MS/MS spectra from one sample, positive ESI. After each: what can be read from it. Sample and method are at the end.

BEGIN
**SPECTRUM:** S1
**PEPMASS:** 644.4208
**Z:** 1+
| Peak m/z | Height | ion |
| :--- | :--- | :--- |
| 75.044 | 54 | C3H7O2+ |
| 85.029 | 48 | C4H5O2+ |
| 85.101 | 17 | C6H13+ |
| 91.039 | 4 |  |
| 93.055 | 100 | C3H9O3+ |
| 97.028 | 15 | C5H5O2+ |
| 99.044 | 2 |  |
| 99.117 | 2 |  |
| 109.028 | 6 | C6H5O2+ |
| 127.039 | 22 | C6H7O3+ |
| 145.050 | 36 | C6H9O4+ |
| 163.060 | 7 | C6H11O5+ |
| 285.279 | 4 |  |
| 303.289 | 67 | C18H39O3+ |
| 447.347 | 8 | C28H47O4+ |
| 448.351 | 3 |  |
END
Likely formula C30H58O13 ([M+NH4]+, ion C30H62NO13+). RT 700 s.
Ranked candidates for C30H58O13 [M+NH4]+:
CCCCCCCCCCCCCCCOCC(O)COC1OC(CO)C(O)C(OC2OC(CO)C(O)C(O)C2O)C1O (0.13)
GGL 2, CCC(C)CCCCCCCCCCCOCC(O)COC1OC(CO)C(O)C(OC2OC(CO)C(O)C(O)C2O)C1O (0.11)
other (0.76)

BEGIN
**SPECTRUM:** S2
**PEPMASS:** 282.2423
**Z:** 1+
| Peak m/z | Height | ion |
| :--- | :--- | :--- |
| 79.054 | 37 | C6H7+ |
| 81.070 | 64 | C6H9+ |
| 83.086 | 23 | C6H11+ |
| 93.070 | 48 | C7H9+ |
| 95.086 | 52 | C7H11+ |
| 97.101 | 11 | C7H13+ |
| 107.086 | 89 | C8H11+ |
| 109.101 | 24 | C8H13+ |
| 111.081 | 10 | C7H11O+ |
| 121.101 | 100 | C9H13+ |
| 123.117 | 29 | C9H15+ |
| 125.060 | 7 | C7H9O2+ |
| 125.096 | 8 | C8H13O+ |
| 135.117 | 89 | C10H15+ |
| 137.132 | 23 | C10H17+ |
| 141.127 | 8 | C9H17O+ |
| 147.117 | 7 | C11H15+ |
| 149.096 | 8 | C10H13O+ |
| 149.132 | 37 | C11H17+ |
| 153.091 | 8 | C9H13O2+ |
| 163.148 | 15 | C12H19+ |
| 205.195 | 8 | C15H25+ loss of C2H7NO2 |
| 219.211 | 98 | C16H27+ loss of CH5NO2 |
| 229.195 | 22 | C17H25+ loss of 2 H2O + NH3 |
| 237.222 | 8 | C16H29O+ loss of CH3NO |
| 247.206 | 52 | C17H27O+ loss of H2O + NH3 |
| 265.216 | 8 | C17H29O2+ loss of NH3 |
| 282.243 | 14 | precursor |
END
Tentative composition C17H32NO2+. RT 701 s.

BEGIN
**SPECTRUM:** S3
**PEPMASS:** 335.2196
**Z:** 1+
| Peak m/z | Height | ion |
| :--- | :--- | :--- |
| 81.070 | 4 | C6H9+ |
| 83.086 | 3 | C6H11+ |
| 85.101 | 10 | C6H13+ |
| 89.060 | 47 |  |
| 93.070 | 1 |  |
| 95.085 | 4 | C7H11+ |
| 107.070 | 3 | C4H11O3+ |
| 107.085 | 2 | C8H11+ |
| 109.101 | 3 | C8H13+ |
| 121.101 | 1 |  |
| 133.086 | 15 |  |
| 151.096 | 3 | C6H15O4+ |
| 177.112 | 3 |  |
| 195.123 | 7 |  |
| 219.174 | 7 | C15H23O+ |
| 220.178 | 18 |  |
| 223.035 | 4 |  |
| 271.204 | 1 |  |
| 289.216 | 1 |  |
| 317.211 | 1 |  |
| 317.303 | 3 |  |
| 335.219 | 100 | precursor |
END
Likely formula C18H32O4 ([M+Na]+, ion C18H32NaO4+). RT 702 s.

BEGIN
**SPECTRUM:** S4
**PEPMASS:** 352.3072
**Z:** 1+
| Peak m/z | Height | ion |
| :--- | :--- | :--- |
| 81.070 | 33 | C6H9+ |
| 83.086 | 13 | C6H11+ |
| 84.045 | 6 |  |
| 85.101 | 28 | C6H13+ |
| 89.060 | 100 |  |
| 93.070 | 8 | C7H9+ |
| 95.086 | 37 | C7H11+ |
| 97.101 | 8 | C7H13+ |
| 107.070 | 6 | C4H11O3+ |
| 107.086 | 7 | C8H11+ |
| 109.101 | 22 | C8H13+ |
| 121.101 | 9 | C9H13+ |
| 123.117 | 13 | C9H15+ |
| 133.086 | 35 |  |
| 135.117 | 10 | C10H15+ |
| 141.127 | 6 | C9H17O+ |
| 149.132 | 5 | C11H17+ |
| 161.132 | 8 | C12H17+ |
| 177.112 | 10 |  |
| 184.073 | 25 |  |
| 195.123 | 33 | C8H19O5+ |
| 229.217 | 5 |  |
| 240.066 | 7 |  |
| 264.268 | 15 |  |
| 296.128 | 5 |  |
| 310.273 | 7 |  |
| 317.284 | 11 |  |
| 335.284 | 47 |  |
END
Likely formula C18H38O5 ([M+NH4]+, ion C18H42NO5+). RT 703 s.
Ranked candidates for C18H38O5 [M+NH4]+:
2-[2-[2-(2-decoxyethoxy)ethoxy]ethoxy]ethanol, CCCCCCCCCCOCCOCCOCCOCCO (0.19)
other (0.81)

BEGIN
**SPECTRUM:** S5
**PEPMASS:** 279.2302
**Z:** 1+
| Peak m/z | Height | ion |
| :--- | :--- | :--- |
| 79.054 | 13 | C6H7+ |
| 81.070 | 82 | C6H9+ |
| 83.086 | 9 | C6H11+ |
| 93.070 | 20 | C7H9+ |
| 95.086 | 33 | C7H11+ |
| 105.070 | 7 | C8H9+ |
| 107.086 | 12 | C8H11+ |
| 109.101 | 11 | C8H13+ |
| 119.086 | 9 | C9H11+ |
| 121.101 | 47 | C9H13+ |
| 123.080 | 14 | C8H11O+ |
| 123.117 | 31 | C9H15+ |
| 135.117 | 15 | C10H15+ |
| 139.112 | 10 | C9H15O+ |
| 141.127 | 100 | C9H17O+ |
| 145.101 | 8 | C11H13+ |
| 149.042 | 15 |  |
| 159.117 | 8 |  |
| 163.058 | 31 |  |
| 173.133 | 7 |  |
| 177.073 | 11 |  |
| 183.138 | 11 | C11H19O2+ loss of C7H12 |
| 191.089 | 11 |  |
| 205.104 | 10 |  |
| 233.226 | 9 | C17H29+ loss of CH2O2 |
| 243.211 | 6 | C18H27+ loss of 2 H2O |
| 261.221 | 22 | C18H29O+ loss of H2O |
| 279.230 | 63 | precursor |
END
Ion formula C18H31O2+; adduct and structure open. RT 703 s.

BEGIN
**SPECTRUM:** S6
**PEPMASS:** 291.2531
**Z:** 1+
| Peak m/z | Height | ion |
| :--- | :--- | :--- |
| 81.070 | 2 |  |
| 83.086 | 4 | C6H11+ |
| 85.065 | 3 |  |
| 85.101 | 26 | C6H13+ |
| 89.060 | 100 |  |
| 95.086 | 3 |  |
| 107.070 | 5 | C4H11O3+ |
| 107.086 | 2 |  |
| 109.101 | 3 |  |
| 123.117 | 2 |  |
| 133.086 | 20 |  |
| 137.096 | 2 |  |
| 147.117 | 3 |  |
| 151.097 | 27 | C6H15O4+ |
| 161.096 | 2 |  |
| 189.073 | 2 |  |
| 203.089 | 2 |  |
| 255.209 | 2 |  |
| 273.221 | 8 |  |
END
Likely formula C16H34O4 ([M+H]+, ion C16H35O4+). RT 704 s.
Ranked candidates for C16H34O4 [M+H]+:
2-[2-(2-decoxyethoxy)ethoxy]ethanol, CCCCCCCCCCOCCOCCOCCO (0.30)
2-[2-[2-(8-methylnonoxy)ethoxy]ethoxy]ethanol, CC(C)CCCCCCCOCCOCCOCCO (0.16)
2-[2-[2-(7-methylnonoxy)ethoxy]ethoxy]ethanol, CCC(C)CCCCCCOCCOCCOCCO (0.06)
2-[2-[2-(3-methylnonoxy)ethoxy]ethoxy]ethanol, CCCCCCC(C)CCOCCOCCOCCO (0.06)
other (0.42)

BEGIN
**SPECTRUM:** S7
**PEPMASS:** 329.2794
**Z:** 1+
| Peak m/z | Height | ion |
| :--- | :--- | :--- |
| 75.056 | 100 | C2H7N2O+ |
| 81.070 | 11 | C6H9+ |
| 83.086 | 17 | C6H11+ |
| 85.101 | 5 | C6H13+ |
| 93.070 | 5 | C7H9+ |
| 95.085 | 9 | C7H11+ |
| 96.995 | 3 |  |
| 97.101 | 16 | C7H13+ |
| 98.060 | 3 |  |
| 100.039 | 9 | C4H6NO2+ |
| 107.086 | 5 | C8H11+ |
| 109.101 | 7 | C8H13+ |
| 111.081 | 3 |  |
| 111.117 | 7 | C8H15+ |
| 112.075 | 5 | C6H10NO+ |
| 121.101 | 13 | C9H13+ |
| 123.117 | 6 | C9H15+ |
| 125.132 | 3 |  |
| 135.117 | 13 | C10H15+ |
| 137.132 | 3 |  |
| 149.132 | 6 | C11H17+ |
| 163.148 | 5 | C12H19+ |
| 219.210 | 11 | C16H27+ |
| 237.221 | 77 | C16H29O+ loss of C2H8N2O2 |
| 266.248 | 73 | C17H32NO+ loss of CH5NO2 |
| 284.258 | 27 | C17H34NO2+ loss of CH3NO |
| 294.242 | 19 | C18H32NO2+ loss of H2O + NH3 |
| 312.253 | 59 | C18H34NO3+ loss of NH3 |
END
Likely formula C18H36N2O3 ([M+H]+, ion C18H37N2O3+). RT 708 s.

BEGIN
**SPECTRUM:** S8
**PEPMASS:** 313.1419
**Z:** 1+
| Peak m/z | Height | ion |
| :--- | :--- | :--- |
| 81.070 | 3 |  |
| 86.060 | 3 |  |
| 91.054 | 100 | C7H7+ |
| 95.086 | 3 |  |
| 109.101 | 2 |  |
| 111.044 | 2 |  |
| 149.023 | 47 | C8H5O3+ |
| 181.122 | 17 | C11H17O2+ |
END
[M+H]+ of C19H20O4: Benzyl butyl phthalate, CCCCOC(=O)c1ccccc1C(=O)OCc1ccccc1, or an isomer much like it. RT 711 s.
Ranked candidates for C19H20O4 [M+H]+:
Benzyl butyl phthalate, CCCCOC(=O)c1ccccc1C(=O)OCc1ccccc1 (0.92)
other (0.08)

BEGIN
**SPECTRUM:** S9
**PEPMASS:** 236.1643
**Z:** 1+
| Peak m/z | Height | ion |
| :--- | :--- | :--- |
| 81.070 | 5 | C6H9+ |
| 83.086 | 7 | C6H11+ |
| 93.070 | 7 | C7H9+ |
| 109.065 | 4 | C7H9O+ |
| 120.081 | 9 | C8H10N+ |
| 122.096 | 5 | C8H12N+ |
| 134.096 | 6 | C9H12N+ |
| 136.076 | 4 | C8H10NO+ |
| 138.091 | 4 | C8H12NO+ loss of C6H10O |
| 147.068 | 4 |  |
| 148.076 | 5 | C9H10NO+ loss of C5H12O |
| 149.120 | 4 |  |
| 154.086 | 3 | C8H12NO2+ loss of C6H10 |
| 161.120 | 3 |  |
| 162.091 | 19 | C10H12NO+ loss of C4H10O |
| 163.099 | 38 | C10H13NO+• |
| 166.086 | 23 | C9H12NO2+ loss of C5H10 |
| 176.143 | 54 | C12H18N+ loss of C2H4O2 |
| 178.123 | 6 | C11H16NO+ loss of C3H6O |
| 180.102 | 5 | C10H14NO2+ loss of C4H8 |
| 188.107 | 4 | C12H14NO+ loss of C2H8O |
| 190.159 | 6 | C13H20N+ loss of CH2O2 |
| 191.167 | 33 | C13H21N+• |
| 202.122 | 3 | C13H16NO+ loss of CH6O |
| 203.129 | 4 |  |
| 204.138 | 5 | C13H18NO+ loss of CH4O |
| 219.162 | 13 | C14H21NO+• |
| 236.164 | 100 | precursor |
END
Likely formula C14H21NO2 ([M+H]+, ion C14H22NO2+). RT 718 s.

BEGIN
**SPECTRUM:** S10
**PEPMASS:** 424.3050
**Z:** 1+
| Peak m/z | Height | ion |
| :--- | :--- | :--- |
| 85.101 | 54 | C6H13+ |
| 89.060 | 4 |  |
| 95.086 | 7 | C7H11+ |
| 109.101 | 3 |  |
| 113.096 | 100 | C7H13O+ |
| 133.086 | 3 |  |
| 155.106 | 3 |  |
| 165.091 | 4 |  |
| 169.122 | 4 |  |
| 175.112 | 6 | C12H15O+ |
| 177.091 | 11 | C11H13O2+ |
| 181.122 | 6 | C11H17O2+ |
| 187.133 | 3 |  |
| 195.102 | 12 | C11H15O3+ |
| 203.107 | 14 | C13H15O2+ |
| 205.086 | 12 | C12H13O3+ |
| 221.118 | 9 | C13H17O3+ |
| 221.153 | 11 | C14H21O2+ |
| 252.268 | 3 |  |
| 259.169 | 14 |  |
| 277.143 | 3 |  |
| 277.179 | 6 | C17H25O3+ |
| 315.195 | 9 |  |
| 333.206 | 59 |  |
| 371.259 | 3 |  |
| 374.214 | 5 |  |
| 389.269 | 34 | C24H37O4+ loss of H2O + NH3 |
| 407.279 | 29 | C24H39O5+ loss of NH3 |
END
Likely formula C24H38O5 ([M+NH4]+, ion C24H42NO5+). RT 720 s.

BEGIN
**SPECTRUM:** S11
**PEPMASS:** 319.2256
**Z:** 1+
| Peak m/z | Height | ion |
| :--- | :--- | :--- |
| 81.070 | 2 | C6H9+ |
| 93.070 | 2 | C7H9+ |
| 95.086 | 4 | C7H11+ |
| 107.085 | 2 | C8H11+ |
| 109.101 | 7 | C8H13+ |
| 121.101 | 1 | C9H13+ |
| 123.117 | 2 | C9H15+ |
| 133.101 | 1 | C10H13+ |
| 137.133 | 2 | C10H17+ |
| 139.075 | 3 | C8H11O2+ |
| 147.117 | 6 | C11H15+ |
| 149.096 | 8 | C10H13O+ |
| 163.112 | 2 | C11H15O+ |
| 163.148 | 2 | C12H19+ |
| 165.127 | 11 | C11H17O+ |
| 171.117 | 2 |  |
| 173.132 | 2 | C13H17+ |
| 191.143 | 12 | C13H19O+ |
| 193.122 | 1 |  |
| 195.102 | 2 |  |
| 199.148 | 3 | C15H19+ |
| 203.143 | 2 | C14H19O+ |
| 217.159 | 6 | C15H21O+ |
| 245.227 | 2 | C18H29+ loss of C2H2O3 |
| 255.211 | 23 | C19H27+ loss of CH2O2 + H2O |
| 273.221 | 17 | C19H29O+ loss of CH2O2 |
| 301.216 | 7 | C20H29O2+ loss of H2O |
| 319.226 | 100 | precursor |
END
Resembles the [M+H-H2O]+ spectrum of 7-hydroxy-1,4a-dimethyl-9-oxo-7-propan-2-yl-2,3,4,4b,5,6,10,10a-octahydrophenanthrene-1-carboxylic acid (CC(C)C1(O)C=C2C(=O)CC3C(C)(C(=O)O)CCCC3(C)C2CC1, m/z 317.2111); the precursor differs by +H2. That gives C20H31O3+. Most simply two more hydrogens (a reduced form), position undetermined. The formula is firmer than the structure. RT 720 s.

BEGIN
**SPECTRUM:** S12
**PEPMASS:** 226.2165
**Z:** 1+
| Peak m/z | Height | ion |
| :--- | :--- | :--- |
| 81.070 | 16 | C6H9+ |
| 83.086 | 32 | C6H11+ |
| 86.060 | 10 | C4H8NO+ |
| 93.070 | 12 | C7H9+ |
| 95.086 | 25 | C7H11+ |
| 97.065 | 13 | C6H9O+ |
| 97.101 | 32 | C7H13+ |
| 99.080 | 5 | C6H11O+ |
| 100.076 | 16 | C5H10NO+ |
| 107.086 | 12 | C8H11+ |
| 109.101 | 19 | C8H13+ |
| 111.080 | 14 | C7H11O+ |
| 111.117 | 21 | C8H15+ |
| 114.091 | 17 | C6H12NO+ |
| 117.980 | 6 |  |
| 121.101 | 22 | C9H13+ |
| 123.117 | 7 | C9H15+ |
| 125.096 | 10 | C8H13O+ |
| 128.107 | 11 | C7H14NO+ loss of C7H14 |
| 135.117 | 29 |  |
| 139.112 | 7 | C9H15O+ loss of C5H13N |
| 142.123 | 5 | C8H16NO+ loss of C6H12 |
| 149.132 | 12 | C11H17+ loss of C3H11NO |
| 161.970 | 8 |  |
| 184.206 | 6 | C12H26N+ loss of C2H2O |
| 191.179 | 49 | C14H23+ loss of H2O + NH3 |
| 209.190 | 28 | C14H25O+ loss of NH3 |
| 226.217 | 100 | precursor |
END
Tentative composition C14H28NO+. RT 721 s.

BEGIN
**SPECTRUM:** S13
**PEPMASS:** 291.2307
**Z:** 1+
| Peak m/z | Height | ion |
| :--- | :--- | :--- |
| 81.070 | 16 | C6H9+ |
| 85.065 | 90 | C5H9O+ |
| 93.070 | 14 | C7H9+ |
| 95.085 | 26 | C7H11+ |
| 99.080 | 22 | C6H11O+ |
| 107.086 | 18 | C8H11+ |
| 109.101 | 27 | C8H13+ |
| 113.060 | 16 | C6H9O2+ |
| 119.085 | 13 | C9H11+ |
| 121.101 | 19 | C9H13+ |
| 125.096 | 23 | C8H13O+ |
| 131.086 | 14 | C10H11+ |
| 133.101 | 14 | C10H13+ |
| 135.117 | 20 | C10H15+ |
| 145.101 | 16 | C11H13+ |
| 147.117 | 23 | C11H15+ |
| 149.133 | 28 | C11H17+ |
| 159.117 | 16 | C12H15+ |
| 171.117 | 17 |  |
| 173.133 | 14 | C13H17+ |
| 175.148 | 12 | C13H19+ |
| 199.148 | 40 |  |
| 215.180 | 21 | C16H23+ loss of C3H8O2 |
| 229.195 | 47 | C17H25+ loss of C2H6O2 |
| 231.211 | 32 | C17H27+ loss of C2H4O2 |
| 255.211 | 96 | C19H27+ loss of 2 H2O |
| 273.221 | 100 | C19H29O+ loss of H2O |
| 291.230 | 63 | precursor |
END
Ion formula C19H31O2+; adduct and structure open. May be an in-source fragment. RT 722 s.

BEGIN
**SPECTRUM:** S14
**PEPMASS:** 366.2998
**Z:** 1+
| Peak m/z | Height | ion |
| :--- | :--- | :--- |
| 79.054 | 5 | C6H7+ |
| 81.070 | 15 | C6H9+ |
| 83.086 | 15 | C6H11+ |
| 89.060 | 9 |  |
| 93.070 | 9 | C7H9+ |
| 95.049 | 14 | C6H7O+ |
| 95.086 | 17 | C7H11+ |
| 97.065 | 5 | C6H9O+ |
| 97.101 | 13 | C7H13+ |
| 99.080 | 7 | C6H11O+ |
| 105.070 | 5 | C8H9+ |
| 107.086 | 10 | C8H11+ |
| 109.101 | 11 | C8H13+ |
| 111.044 | 5 | C6H7O2+ |
| 121.101 | 10 | C9H13+ |
| 125.096 | 7 | C8H13O+ |
| 135.117 | 8 | C10H15+ |
| 145.101 | 7 | C11H13+ |
| 149.132 | 5 | C11H17+ |
| 163.112 | 14 | C11H15O+ |
| 163.148 | 5 | C12H19+ |
| 170.118 | 5 | C9H16NO2+ |
| 195.123 | 9 |  |
| 223.133 | 10 | C13H19O3+ |
| 331.263 | 35 | C22H35O2+ loss of H2O + NH3 |
| 348.290 | 71 | C22H38NO2+ loss of H2O |
| 349.274 | 100 | C22H37O3+ loss of NH3 |
| 349.346 | 5 |  |
END
Ion formula C22H40NO3+; adduct and structure open. RT 723 s.

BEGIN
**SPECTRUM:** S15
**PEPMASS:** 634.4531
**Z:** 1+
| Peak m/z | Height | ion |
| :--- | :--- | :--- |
| 85.101 | 20 | C6H13+ (piece *CCCCCC) |
| 87.044 | 17 | C4H7O2+ |
| 89.060 | 100 | C4H9O2+ (piece *CCOCCO) |
| 93.070 | 3 | C7H9+ |
| 119.049 | 2 | C8H7O+ |
| 121.065 | 24 | C8H9O+ |
| 131.070 | 7 | C6H11O3+ |
| 133.086 | 70 | C6H13O3+ (piece *CCOCCOCCO) |
| 135.080 | 4 | C9H11O+ |
| 147.080 | 13 | C10H11O+ |
| 149.096 | 6 | C10H13O+ |
| 163.112 | 4 | C11H15O+ |
| 165.091 | 13 | C10H13O2+ |
| 175.096 | 3 | C8H15O4+ |
| 177.112 | 18 | C8H17O4+ (piece *CCOCCOCCOCCO) |
| 191.107 | 4 | C12H15O2+ |
| 193.123 | 3 | C12H17O2+ |
| 209.117 | 6 | C12H17O3+ |
| 211.133 | 3 | C12H19O3+ |
| 221.138 | 3 | C10H21O5+ (piece *CCOCCOCCOCCOCCO) |
| 247.205 | 27 | C17H27O+ (piece *CCOc1ccc(CCCCCCCCC)cc1) |
| 273.221 | 3 | C19H29O+ |
| 291.231 | 37 | C19H31O2+ (piece *CCOCCOc1ccc(CCCCCCCCC)cc1) |
| 335.258 | 7 | C21H35O3+ (piece *CCOCCOCCOc1ccc(CCCCCCCCC)cc1) |
| 447.348 | 5 |  |
| 491.285 | 5 | C24H43O10+ (piece *c1ccc(OCCOCCOCCOCCOCCOCCOCCOCCOCCO)cc1) |
| 617.426 | 11 | C33H61O10+ loss of NH3 |
| 634.452 | 5 | precursor |
END
Putatively Nonoxynol-9 (C33H60O10, [M+NH4]+): C(O)COCCOCCOCCOCCOCCOCCOCCOCCOc1ccc(CCCCCCCCC)cc1. RT 724 s.

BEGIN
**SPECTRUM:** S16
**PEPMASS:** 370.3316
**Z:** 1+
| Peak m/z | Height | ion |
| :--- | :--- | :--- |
| 81.070 | 62 | C6H9+ |
| 83.086 | 31 | C6H11+ |
| 93.070 | 11 | C7H9+ |
| 95.086 | 78 | C7H11+ |
| 97.101 | 24 | C7H13+ |
| 107.086 | 16 | C8H11+ |
| 109.101 | 52 | C8H13+ |
| 119.086 | 13 | C9H11+ |
| 121.101 | 20 | C9H13+ |
| 123.117 | 25 | C9H15+ |
| 133.101 | 11 | C10H13+ |
| 135.117 | 12 | C10H15+ |
| 137.133 | 9 | C10H17+ |
| 147.117 | 10 | C11H15+ |
| 149.133 | 10 | C11H17+ |
| 163.148 | 11 | C12H19+ |
| 175.148 | 16 | C13H19+ |
| 179.179 | 8 | C13H23+ |
| 180.175 | 11 | C12H22N+ |
| 189.164 | 9 | C14H21+ |
| 193.159 | 12 | C13H21O+ |
| 226.180 | 24 | C13H24NO2+ |
| 228.196 | 24 | C13H26NO2+ |
| 242.211 | 17 | C14H28NO2+ |
| 243.195 | 46 | C14H27O3+ |
| 317.284 | 22 | C22H37O+ loss of 2 H2O + NH3 |
| 335.294 | 100 | C22H39O2+ loss of H2O + NH3 |
| 352.321 | 44 | C22H42NO2+ loss of H2O |
END
Ion formula C22H44NO3+; adduct and structure open. RT 724 s.

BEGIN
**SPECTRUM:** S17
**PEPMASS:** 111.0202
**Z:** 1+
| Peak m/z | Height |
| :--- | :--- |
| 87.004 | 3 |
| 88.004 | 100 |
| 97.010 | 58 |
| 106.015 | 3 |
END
Not annotated. RT 726 s.

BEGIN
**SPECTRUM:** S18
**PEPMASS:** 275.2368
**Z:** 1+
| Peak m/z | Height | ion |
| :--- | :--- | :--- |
| 81.070 | 24 | C6H9+ |
| 93.070 | 15 | C7H9+ |
| 95.085 | 26 | C7H11+ |
| 107.086 | 12 | C8H11+ |
| 109.065 | 7 | C7H9O+ |
| 109.101 | 100 | C8H13+ |
| 119.086 | 14 | C9H11+ |
| 121.101 | 18 | C9H13+ |
| 123.117 | 39 | C9H15+ |
| 133.101 | 14 | C10H13+ |
| 135.117 | 21 | C10H15+ |
| 137.133 | 9 | C10H17+ |
| 145.101 | 8 | C11H13+ |
| 147.117 | 22 | C11H15+ |
| 149.132 | 22 | C11H17+ |
| 151.112 | 17 | C10H15O+ |
| 153.128 | 9 | C10H17O+ |
| 161.133 | 14 | C12H17+ |
| 163.149 | 9 | C12H19+ |
| 165.127 | 19 | C11H17O+ |
| 173.132 | 10 | C13H17+ |
| 175.148 | 15 | C13H19+ |
| 201.164 | 26 | C15H21+ loss of C4H10O |
| 219.175 | 23 | C15H23O+ loss of C4H8 |
| 257.186 | 9 |  |
| 257.226 | 96 | C19H29+ loss of H2O |
| 258.143 | 8 |  |
| 275.236 | 90 | precursor |
END
Ion formula C19H31O+; adduct and structure open. RT 728 s.

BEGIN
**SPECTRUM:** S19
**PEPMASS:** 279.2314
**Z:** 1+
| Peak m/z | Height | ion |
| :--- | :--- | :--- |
| 79.054 | 12 | C6H7+ |
| 81.070 | 81 | C6H9+ |
| 83.049 | 7 |  |
| 83.086 | 10 | C6H11+ |
| 85.065 | 6 | C5H9O+ |
| 85.101 | 7 |  |
| 93.070 | 19 | C7H9+ |
| 95.085 | 100 | C7H11+ |
| 97.065 | 7 | C6H9O+ |
| 97.101 | 11 | C7H13+ |
| 107.085 | 15 | C8H11+ |
| 109.101 | 64 | C8H13+ |
| 113.096 | 7 |  |
| 119.085 | 7 | C9H11+ |
| 121.101 | 23 | C9H13+ |
| 123.117 | 20 | C9H15+ |
| 125.096 | 27 |  |
| 131.086 | 7 | C10H11+ |
| 133.101 | 8 | C10H13+ |
| 135.117 | 18 | C10H15+ |
| 137.132 | 8 | C10H17+ |
| 147.117 | 6 | C11H15+ |
| 149.023 | 15 |  |
| 149.132 | 8 | C11H17+ |
| 159.117 | 6 |  |
| 173.133 | 6 |  |
| 261.221 | 8 | C18H29O+ loss of H2O |
| 279.231 | 37 | precursor |
END
Lipid FA 18:3 (C18H30O2, [M+H]+), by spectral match. The chain is known only by its carbons and double bonds. RT 730 s.

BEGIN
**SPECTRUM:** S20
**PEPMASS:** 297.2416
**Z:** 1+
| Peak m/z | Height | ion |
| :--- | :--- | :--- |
| 79.054 | 12 | C6H7+ |
| 81.070 | 81 | C6H9+ |
| 83.086 | 11 | C6H11+ |
| 85.101 | 8 | C6H13+ |
| 93.070 | 15 | C7H9+ |
| 95.086 | 100 | C7H11+ |
| 97.065 | 7 | C6H9O+ |
| 97.101 | 12 | C7H13+ |
| 107.085 | 15 | C8H11+ |
| 109.101 | 73 | C8H13+ |
| 113.096 | 10 | C7H13O+ |
| 119.086 | 6 | C9H11+ |
| 121.101 | 23 | C9H13+ |
| 123.117 | 24 | C9H15+ |
| 125.096 | 30 | C8H13O+ |
| 133.101 | 9 | C10H13+ |
| 135.117 | 16 | C10H15+ |
| 137.132 | 11 | C10H17+ |
| 147.117 | 7 | C11H15+ |
| 149.133 | 10 | C11H17+ |
| 155.107 | 7 | C9H15O2+ |
| 161.132 | 6 | C12H17+ |
| 167.143 | 6 | C11H19O+ |
| 173.132 | 7 |  |
| 195.138 | 6 | C12H19O2+ |
| 251.237 | 9 | C17H31O+ loss of CH2O2 |
| 261.221 | 10 | C18H29O+ loss of 2 H2O |
| 279.231 | 68 | C18H31O2+ loss of H2O |
END
Ion formula C18H33O3+; adduct and structure open. RT 730 s.
